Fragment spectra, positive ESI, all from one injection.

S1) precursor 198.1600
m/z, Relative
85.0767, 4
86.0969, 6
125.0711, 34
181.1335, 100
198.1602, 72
C10H20N3O+; most likely C10H19N3O as [M+H]+. No structure assigned. Estimated probability 0.92. RT = 316 s.
Peak formulas, by exact mass: 85.0767 = C4H9N2+ | 86.0969 = C5H12N+ | 125.0711 = C6H9N2O+ (loss of C4H11N) | 181.1335 = C10H17N2O+ (loss of NH3) | 198.1602 = precursor

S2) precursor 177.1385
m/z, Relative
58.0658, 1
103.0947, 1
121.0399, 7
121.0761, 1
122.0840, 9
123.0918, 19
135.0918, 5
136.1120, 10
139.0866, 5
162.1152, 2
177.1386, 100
Ion formula C11H17N2+; adduct and structure open. Estimated probability 0.95. RT = 316 s.
Peak formulas, by exact mass: 58.0658 = C3H8N+ | 121.0761 = C7H9N2+ (loss of C4H8) | 122.0840 = C7H10N2+• | 123.0918 = C7H11N2+ (loss of C4H6) | 135.0918 = C8H11N2+ (loss of C3H6) | 136.1120 = C9H14N+ (loss of C2H3N) | 177.1386 = precursor

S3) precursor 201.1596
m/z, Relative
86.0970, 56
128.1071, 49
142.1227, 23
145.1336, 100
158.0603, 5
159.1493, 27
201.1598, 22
Level 2: C10H20N2O2 | [M+H]+ | CCC(=O)NCCCCCNC(C)=O. RT = 317 s.
Peak formulas, by exact mass: 86.0970 = C5H12N+ | 128.1071 = C7H14NO+ (loss of C3H7NO) | 142.1227 = C8H16NO+ (piece *CCCCCNC(=O)CC) | 145.1336 = C7H17N2O+ (piece *NCCCCCNC(C)=O) | 159.1493 = C8H19N2O+ (loss of C2H2O) | 201.1598 = precursor

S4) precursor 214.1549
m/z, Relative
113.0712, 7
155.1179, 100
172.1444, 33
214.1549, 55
C10H20N3O2+; most likely C10H19N3O2 as [M+H]+. No structure assigned. Estimated probability 0.92. RT = 317 s.
Peak formulas, by exact mass: 113.0712 = C5H9N2O+ | 155.1179 = C8H15N2O+ (loss of C2H5NO) | 172.1444 = C8H18N3O+ (loss of C2H2O) | 214.1549 = precursor
Structure candidates for C10H19N3O2 [M+H]+, most likely first: CC(=O)NCCCCN1CCCNC1=O (in silico) 13% | not listed 87%

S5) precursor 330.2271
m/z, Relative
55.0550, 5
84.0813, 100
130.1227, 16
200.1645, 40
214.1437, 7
Ion formula C17H32NO5+; adduct and structure open. Estimated probability 0.98. RT = 318 s.
Peak formulas, by exact mass: 55.0550 = C4H7+ | 84.0813 = C5H10N+ | 130.1227 = C7H16NO+ | 200.1645 = C11H22NO2+ | 214.1437 = C11H20NO3+

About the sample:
Source: Caenorhabditis elegans
Mass spectrometer: Q Exactive HF
Study design: Comparative metabolomics of C. elegans mutants lacking lysosome-related organelles (glo-1) or carboxylesterases (cest genes) against wild type, to find which modular ascarosides and glucosides depend on them. Worm body (endo) and spent medium (exo) extracts were analysed.
Run details: method: MS2 acquisition: top5; genotype: wild type (N2); material: spent medium (exo-metabolome)
Title: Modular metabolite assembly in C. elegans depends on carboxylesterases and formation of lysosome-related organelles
